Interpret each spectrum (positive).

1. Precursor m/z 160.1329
**VS, 60-100%** 160.1329 [C8H18NO2+ precursor]
**S, 25-60%** 60.0813 [C3H10N+]	101.0598 [C5H9O2+]
**M, 5-25%** 55.0548 [C4H7+]	70.0654 [C4H8N+]	71.0690	72.0812 [C4H10N+]	83.0493 [C5H7O+]	84.0814 [C5H10N+]	114.0746
**W, 0-5%** 59.0495 [C3H7O+]	68.9827	84.0445 [C4H6NO+]	86.9928	102.0629	105.0031	113.0713	115.0581	133.0347	133.0642	144.0656	144.1016 [C7H14NO2+]
What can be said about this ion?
The ion is C8H18NO2+. Estimated probability 1.00. It comes off at 32 s. Collision energy 40.

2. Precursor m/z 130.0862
**VS, 60-100%** 84.0447 [C4H6NO+]
**S, 25-60%** 84.0811 [C5H10N+]
**M, 5-25%** 130.0843
**W, 0-5%** 56.0500 [C3H6N+]	70.0656	85.0290	85.0481	85.0845	102.0547
Which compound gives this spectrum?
Ion C6H12NO2+, likely [M+H]+ of C6H11NO2; structure open. Likely class: Carboxylic acids and derivatives. Estimated probability 0.97. It comes off at 34 s. Collision energy 40.
Structure candidates for C6H11NO2 [M+H]+, most likely first: Pipecolic acid, O=C(O)C1CCCCN1: 34%; something else: 66%

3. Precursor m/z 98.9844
**VS, 60-100%** 98.9843 [H4O4P+ precursor]
**W, 0-5%** 80.9737 [H2O3P+]	81.0701
Which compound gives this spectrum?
The ion is H4O4P+. May be an in-source fragment. Estimated probability 0.91. It comes off at 43 s. Collision energy 40.

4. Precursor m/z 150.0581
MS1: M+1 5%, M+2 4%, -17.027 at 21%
**VS, 60-100%** 56.0500 [C3H6N+]	104.0529 [C4H10NS+]	133.0315 [C5H9O2S+]
**S, 25-60%** 61.0111 [C2H5S+]	102.0550 [C4H8NO2+]
**M, 5-25%** 74.0241 [C2H4NO2+]	74.0605 [C3H8NO+]	87.0266 [C4H7S+]	150.0576 [C5H12NO2S+ precursor]
**W, 0-5%** 57.0533	62.0151	75.0271	84.0447 [C4H6NO+]	85.0288 [C4H5O2+]	103.0584	105.0011	105.0369 [C4H9OS+]	105.0557	128.0191	134.0346
What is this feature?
[M+H]+ of Methionine (C5H11NO2S); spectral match. CSCCC(N)C(=O)O. Class: Carboxylic acids and derivatives. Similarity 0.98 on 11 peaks. It comes off at 46 s. Collision energy 40.

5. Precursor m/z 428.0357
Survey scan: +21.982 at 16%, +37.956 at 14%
**VS, 60-100%** 136.0615
**M, 5-25%** 73.0472	97.0285 [C5H5O2+]	330.0597	348.0693	428.0312
**W, 0-5%** 91.0578	137.0637	138.9461	149.0449	167.0552	175.0380	203.1265	227.0322	349.0718	359.0257
Best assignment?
[M+H]+, C10H15N5O10P2, C(OP(=O)(O)OP(=O)(O)O)C1OC(n2cnc3c(N)ncnc32)C(O)C1O, Adenosine 5'-diphosphate [level 2] The isomer Adenosine 3',5'-diphosphate (Nc1ncnc2c1ncn2C1OC(COP(=O)(O)O)C(OP(=O)(O)O)C1O) fits about as well. (Nucleosides, nucleotides, and analogues / Purine nucleotides). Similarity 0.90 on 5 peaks. It comes off at 47 s. Collision energy 40.

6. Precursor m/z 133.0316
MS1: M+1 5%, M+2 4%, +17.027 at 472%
**VS, 60-100%** 61.0111 [C2H5S+]	87.0266 [C4H7S+]
**S, 25-60%** 133.0314 [C5H9O2S+ precursor]
**M, 5-25%** 53.0390 [C4H5+]	57.0340 [C3H5O+]	58.9955 [C2H3S+]	74.0242	85.0111 [C4H5S+]	85.0286 [C4H5O2+]	87.1004	105.0006 [C3H5O2S+]
**W, 0-5%** 72.0032	74.9903 [C2H3OS+]	75.0263 [C3H7S+]	77.0058 [C2H5OS+]	86.0972	87.0531	88.0295	88.0401	91.0215	105.0368 [C4H9OS+]	105.0700
Best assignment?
The ion is C5H9O2S+. Estimated probability 1.00. It comes off at 47 s. Collision energy 40.

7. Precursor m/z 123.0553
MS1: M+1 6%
**VS, 60-100%** 123.0553 [C6H7N2O+ precursor]
**M, 5-25%** 80.0498 [C5H6N+]
**W, 0-5%** 53.0392 [C4H5+]	78.0341 [C5H4N+]	81.0535	95.0494	96.0445 [C5H6NO+]	106.0287 [C6H4NO+]
What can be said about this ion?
Nicotinamide, C6H6N2O, [M+H]+, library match (level 2). SMILES O=C(N)c1cccnc1. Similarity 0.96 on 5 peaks. It comes off at 49 s. Collision energy 40.

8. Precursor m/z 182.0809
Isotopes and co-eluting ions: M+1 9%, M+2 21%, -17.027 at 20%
**VS, 60-100%** 136.0754 [C8H10NO+]
**S, 25-60%** 119.0491 [C8H7O+]	123.0439 [C7H7O2+]	165.0542 [C9H9O3+]
**M, 5-25%** 91.0545 [C7H7+]	95.0494 [C6H7O+]	137.0789	147.0437 [C9H7O2+]	182.0808 [C9H12NO3+ precursor]
**W, 0-5%** 92.0579	103.0543	105.0335 [C7H5O+]	107.0492	118.0651	120.0524	121.0644	124.0472	148.0475	166.0576
What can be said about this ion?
The ion is C9H12NO3+. Likely class: Carboxylic acids and derivatives. Estimated probability 1.00. It comes off at 63 s. Collision energy 40.

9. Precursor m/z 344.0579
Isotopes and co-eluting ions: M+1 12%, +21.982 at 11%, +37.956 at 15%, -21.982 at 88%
**VS, 60-100%** 344.0579 [C11H15NNaO10+ precursor]
**S, 25-60%** 170.0421 [C5H9NNaO4+]
**M, 5-25%** 70.0654 [C4H8N+]	152.0318 [C5H7NNaO3+]	215.0163 [C6H8NaO7+]
**W, 0-5%** 62.0299	72.0806 [C4H10N+]	84.0818 [C5H10N+]	197.0034	214.0570
Best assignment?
Ion C11H15NNaO10+, likely [M+Na]+ of C11H15NO10; structure open. Likely class: Carboxylic acids and derivatives. Estimated probability 0.95. It comes off at 63 s. Collision energy 40.
Structure candidates for C11H15NO10 [M+Na]+, most likely first: O=C(O)CCC(NC(=O)CC(O)(CC(=O)O)C(=O)O)C(=O)O: 16%; O=C(O)CCC(NC(=O)C(O)(CC(=O)O)CC(=O)O)C(=O)O: 5%; NC(CCC(=O)OC(CC(=O)O)(CC(=O)O)C(=O)O)C(=O)O: 5%; NC(CCC(=O)O)C(=O)OC(CC(=O)O)(CC(=O)O)C(=O)O: 4%; something else: 70%

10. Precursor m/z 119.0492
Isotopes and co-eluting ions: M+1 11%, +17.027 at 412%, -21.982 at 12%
**VS, 60-100%** 91.0545 [C7H7+]
**S, 25-60%** 119.0492 [C8H7O+ precursor]
**M, 5-25%** 65.0390 [C5H5+]	74.0604	92.0577	103.0543
**W, 0-5%** 56.0499	73.0843	93.0702
What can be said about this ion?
The ion is C8H7O+. May be an in-source fragment. Estimated probability 0.99. It comes off at 64 s. Collision energy 40.

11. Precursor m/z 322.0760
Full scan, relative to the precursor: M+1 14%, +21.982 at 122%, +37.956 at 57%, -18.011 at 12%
**VS, 60-100%** 84.0447 [C4H6NO+]	194.0440 [C9H8NO4+]	212.0549 [C9H10NO5+]	258.0592
**S, 25-60%** 56.0502 [C3H6N+]	102.0557 [C4H8NO2+]	130.0498 [C5H8NO3+]	166.0499 [C8H8NO3+]	176.0349 [C9H6NO3+]	240.0485	276.0694
**M, 5-25%** 85.0289 [C4H5O2+]	129.0184 [C5H5O4+]	138.0191 [C6H4NO3+]	152.0354	156.0291 [C6H6NO4+]	174.0402 [C6H8NO5+]	184.0605 [C8H10NO4+]	222.0330	259.0637	286.0577	304.0681
Identity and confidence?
Ion C11H16NO10+, likely [M+H]+ of C11H15NO10; structure open. Likely class: Carboxylic acids and derivatives. Estimated probability 0.99. It comes off at 65 s. Collision energy 40.
Structure candidates for C11H15NO10 [M+H]+, most likely first: O=C(O)CCC(NC(=O)CC(O)(CC(=O)O)C(=O)O)C(=O)O: 37%; O=C(O)CCC(NC(=O)C(O)(CC(=O)O)CC(=O)O)C(=O)O: 11%; NC(CCC(=O)O)C(=O)OC(CC(=O)O)(CC(=O)O)C(=O)O: 6%; something else: 46%

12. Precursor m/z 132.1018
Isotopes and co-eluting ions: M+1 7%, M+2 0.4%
**VS, 60-100%** 86.0967 [C5H12N+]
**M, 5-25%** 87.1004
**W, 0-5%** 69.0702 [C5H9+]	90.0549	132.1019 [C6H14NO2+ precursor]
Best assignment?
Ion C6H14NO2+, likely [M+H]+ of C6H13NO2; structure open. Estimated probability 0.99. It comes off at 67 s. Collision energy 40.
Structure candidates for C6H13NO2 [M+H]+, most likely first: Leucine, CC(C)CC(N)C(=O)O: 28%; Isoleucine, CCC(C)C(N)C(=O)O: 8%; something else: 64%

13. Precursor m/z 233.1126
**VS, 60-100%** 72.0812 [C4H10N+]	118.0858 [C5H12NO2+]	187.1075 [C8H15N2O3+]
**S, 25-60%** 85.0288	86.0966 [C5H12N+]	88.0396 [C3H6NO2+]	127.0865 [C6H11N2O+]	152.0710 [C8H10NO2+]	198.0765 [C9H12NO4+]	233.1122 [C9H17N2O5+ precursor]
**M, 5-25%** 55.0545 [C4H7+]	70.0286 [C3H4NO+]	84.9603	110.0246 [C5H4NO2+]	142.0856 [C7H12NO2+]	173.0930 [C7H13N2O3+]	188.1100	206.0696	215.1006
Best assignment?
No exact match. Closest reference: aspartylleucine, CC(C)CC(NC(=O)C(N)CC(=O)O)C(=O)O ([M+H]+ 247.1288), shifted by -14.0157 (-CH2). (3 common, 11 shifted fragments) Likely C9H16N2O5, observed as [M+H]+. Treat the relationship as a lead only. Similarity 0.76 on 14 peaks. It comes off at 72 s. Collision energy 40.

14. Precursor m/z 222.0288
**VS, 60-100%** 58.0657 [C3H8N+]	91.0544	119.0490	135.0437	178.1219	222.0327
**S, 25-60%** 86.0967 [C5H12N+]	156.9743	162.9562 [C2H5KO4P+]	163.0379	209.0118
**M, 5-25%** 57.0703 [C4H9+]	59.0739	70.0651 [C4H8N+]	73.0469	107.0488	118.0405	149.0204	177.0260	179.9912	191.0022	193.1593
Which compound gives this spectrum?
The ion is C5H14KNO4P+. Another ion of the same compound would help confirm this. Estimated probability 0.98. It comes off at 76 s. Collision energy 40.

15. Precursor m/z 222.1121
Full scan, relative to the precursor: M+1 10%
**VS, 60-100%** 222.1117 [C12H16NO3+ precursor]
**S, 25-60%** 58.0656 [C3H8N+]	91.0543 [C7H7+]	119.0490 [C8H7O+]	135.0441 [C8H7O2+]	178.1223 [C11H16NO+]
**M, 5-25%** 59.0736	70.0658 [C4H8N+]	86.0960 [C5H12N+]	107.0496 [C7H7O+]	111.0821	118.0418 [C8H6O+•]	149.0234 [C8H5O3+]	156.9750	162.9577	163.0399 [C9H7O3+]	179.9911	209.0114
**W, 0-5%** 138.9644	179.1241	195.0354	207.0312
Which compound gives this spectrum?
The ion is C12H16NO3+. Estimated probability 1.00. It comes off at 79 s. Collision energy 40.
Structure candidates for C12H16NO3 [M]+, most likely first: C[N+](C)(C)CC(=O)c1ccc(C(=O)O)cc1 (in silico): 14%; C[N+](C)(C)C(C(=O)O)C(=O)c1ccccc1 (in silico): 3%; something else: 83%

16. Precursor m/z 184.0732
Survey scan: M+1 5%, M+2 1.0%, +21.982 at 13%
**VS, 60-100%** 184.0728 [C5H15NO4P+ precursor]
**S, 25-60%** 86.0967 [C5H12N+]	124.9997 [C2H6O4P+]
**M, 5-25%** 60.0812 [C3H10N+ protonated trimethylamine]	98.9844 [H4O4P+]	156.9746
**W, 0-5%** 70.0657	71.0733	87.1000	104.1064 [C5H14NO+ choline]	105.0331	106.0372	126.0027	138.9640	156.0778	174.9853
Identity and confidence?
Level 2: Phosphocholine | C5H15NO4P | [M]+ | C[N+](C)(C)CCOP(=O)(O)O. Compound class: Organonitrogen compounds. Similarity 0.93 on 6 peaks. It comes off at 79 s. Collision energy 40.

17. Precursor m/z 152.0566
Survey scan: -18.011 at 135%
**VS, 60-100%** 152.0564 [C5H6N5O+ precursor]
**M, 5-25%** 110.0351 [C4H4N3O+]	135.0297 [C5H3N4O+]
**W, 0-5%** 56.0503 [C3H6N+]	69.0704	69.9833	70.9798	83.0154	84.0116	88.9901	97.0649	101.0257	102.0215	109.1009	111.0097	112.0066	120.0570	128.0462	129.0203	130.0172	135.1176	136.0141
Best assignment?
The ion is C5H6N5O+. Estimated probability 1.00. It comes off at 79 s. Collision energy 40.

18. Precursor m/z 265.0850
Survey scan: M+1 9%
**VS, 60-100%** 88.0397 [C3H6NO2+]	150.0578 [C5H12NO2S+]
**S, 25-60%** 56.0499 [C3H6N+]	61.0111 [C2H5S+]	70.0657 [C4H8N+]	104.0531 [C4H10NS+]	133.0313 [C5H9O2S+]	171.0758 [C7H11N2O3+]	219.0802 [C8H15N2O3S+]	265.0819
**M, 5-25%** 70.0294 [C3H4NO+]	84.0451 [C4H6NO+]	84.0815 [C5H10N+]	86.0971 [C5H12N+]	129.1019 [C6H13N2O+]	157.0614 [C6H9N2O3+]	159.0585 [C6H11N2OS+]	182.0466	205.0630	217.0838	230.0493 [C9H12NO4S+]	247.0740 [C9H15N2O4S+]
Best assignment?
Ion C9H17N2O5S+, likely [M+H]+ of C9H16N2O5S; structure open. Likely class: Carboxylic acids and derivatives. Estimated probability 0.99. It comes off at 80 s. Collision energy 40.
Structure candidates for C9H16N2O5S [M+H]+, most likely first: Asp-Met, CSCCC(NC(=O)C(N)CC(=O)O)C(=O)O: 47%; something else: 53%

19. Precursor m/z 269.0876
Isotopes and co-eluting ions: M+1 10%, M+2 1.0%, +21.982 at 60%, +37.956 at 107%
**VS, 60-100%** 137.0455 [C5H5N4O+]
**W, 0-5%** 70.0657	127.0866	136.0605	138.0483	155.0810
Identity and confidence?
Best structure, with high confidence: Inosine, O=c1nc[nH]c2c1ncn2C1OC(CO)C(O)C1O (C10H12N4O5, [M+H]+). Likely class: Purine nucleosides. Estimated probability 0.91. It comes off at 80 s. Collision energy 40.
Structure candidates for C10H12N4O5 [M+H]+, most likely first: Inosine, O=c1nc[nH]c2c1ncn2C1OC(CO)C(O)C1O: 91%; something else: 9%

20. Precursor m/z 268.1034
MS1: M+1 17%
**VS, 60-100%** 137.0454 [C5H5N4O+]
**M, 5-25%** 136.0614 [C5H6N5+]
**W, 0-5%** 268.1006
What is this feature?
Ion C10H14N5O4+, likely [M+H]+ of C10H13N5O4; structure open. Likely class: Purine nucleosides. Estimated probability 1.00. It comes off at 80 s. Collision energy 40.
Structure candidates for C10H13N5O4 [M+H]+, most likely first: Adenosine, Nc1ncnc2c1ncn2C1OC(CO)C(O)C1O: 29%; something else: 71%

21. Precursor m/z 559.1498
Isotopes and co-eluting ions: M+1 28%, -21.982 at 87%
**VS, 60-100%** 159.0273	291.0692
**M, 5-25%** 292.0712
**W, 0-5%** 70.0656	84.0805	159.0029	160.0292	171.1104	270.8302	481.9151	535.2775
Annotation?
The ion is C20H24N8NaO10+. Estimated probability 0.99. It comes off at 81 s. Collision energy 40.

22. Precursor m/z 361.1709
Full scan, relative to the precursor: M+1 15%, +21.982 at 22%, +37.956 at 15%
**VS, 60-100%** 86.0967 [C5H12N+]	133.0607 [C4H9N2O3+]	201.1232 [C9H17N2O3+]
**S, 25-60%** 70.0653 [C4H8N+]	72.0811 [C4H10N+]	229.1179 [C10H17N2O4+]
**M, 5-25%** 74.0236 [C2H4NO2+]	84.0442 [C4H6NO+]	84.0807 [C5H10N+]	87.0553 [C3H7N2O+]	88.0391 [C3H6NO2+]	110.0709 [C5H8N3+]	116.0702 [C5H10NO2+]	129.1009	141.1017 [C7H13N2O+]	148.0598 [C5H10NO4+]	156.1008	173.0909	183.1117	187.1076 [C8H15N2O3+]	202.1252	303.0786
Which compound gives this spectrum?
Ion C14H25N4O7+, likely [M+H]+ of C14H24N4O7; structure open. Estimated probability 0.95. It comes off at 81 s. Collision energy 40.

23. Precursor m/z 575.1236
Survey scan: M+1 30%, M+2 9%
**VS, 60-100%** 307.0428
**M, 5-25%** 70.0654 [C4H8N+]	84.0808 [C5H10N+]	129.1017 [C6H13N2O+]	175.0021	308.0456
**W, 0-5%** 72.0810
Annotation?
The ion is C20H24KN8O10+. Another ion of the same compound would help confirm this. Estimated probability 0.97. It comes off at 81 s. Collision energy 40.

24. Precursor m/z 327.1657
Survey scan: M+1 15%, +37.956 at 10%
**VS, 60-100%** 70.0656 [C4H8N+]
**S, 25-60%** 173.0915 [C7H13N2O3+]	327.1649 [C14H23N4O5+ precursor]
**M, 5-25%** 84.0813 [C5H10N+]	86.0961 [C5H12N+]	98.9845	110.0709 [C5H8N3+]	112.0506 [C4H6N3O+]	116.0705 [C5H10NO2+]	127.0866 [C6H11N2O+]	129.1021 [C6H13N2O+]	136.0602 [C4H10NO4+]	155.0810 [C7H11N2O2+]	174.9907	212.1026 [C9H14N3O3+]	230.1113
**W, 0-5%** 84.0432	167.0826	185.0906	197.1023	213.0864	303.0456
Which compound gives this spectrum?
Ion C14H23N4O5+, likely [M+H]+ of C14H22N4O5; structure open. Likely class: Polypeptides. Estimated probability 0.98. It comes off at 81 s. Collision energy 40.
Structure candidates for C14H22N4O5 [M+H]+, most likely first: O=C(O)CNC(=O)C1CCCN1C(=O)CNC(=O)C1CCCN1 (in silico): 11%; O=C(CNC(=O)C1CCCN1)NCC(=O)N1CCCC1C(=O)O (in silico): 6%; O=C(CNC(=O)C1CCCN1)OC(=O)CNC(=O)C1CCCN1: 4%; something else: 79%

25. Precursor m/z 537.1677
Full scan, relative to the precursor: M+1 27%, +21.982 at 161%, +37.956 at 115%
**VS, 60-100%** 137.0455
**W, 0-5%** 70.0656 [C4H8N+]	84.0817	138.0493	259.1807	269.0873
What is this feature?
The ion is C20H25N8O10+. Estimated probability 0.99. It comes off at 81 s. Collision energy 40.
Structure candidates for C10H12N4O5 [2M+H]+, most likely first: Inosine, O=c1nc[nH]c2c1ncn2C1OC(CO)C(O)C1O: 30%; Allopurinol riboside, OCC1OC(n2ncc3c(O)ncnc32)C(O)C1O: 5%; something else: 65%

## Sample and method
Species: Homo sapiens
Mass spectrometer: Thermo Orbitrap Exploris 120
Preparation in this study: 10 uL whole blood extracted with 90 uL cold 5:3:2 methanol:acetonitrile:water, vortexed, centrifuged; positive mode dried and resuspended in 0.1% formic acid. C18 reversed phase LC, Orbitrap full MS 65-975 m/z, 120,000 resolution.
Method: positive ion mode, C18
Material: whole blood
Sample: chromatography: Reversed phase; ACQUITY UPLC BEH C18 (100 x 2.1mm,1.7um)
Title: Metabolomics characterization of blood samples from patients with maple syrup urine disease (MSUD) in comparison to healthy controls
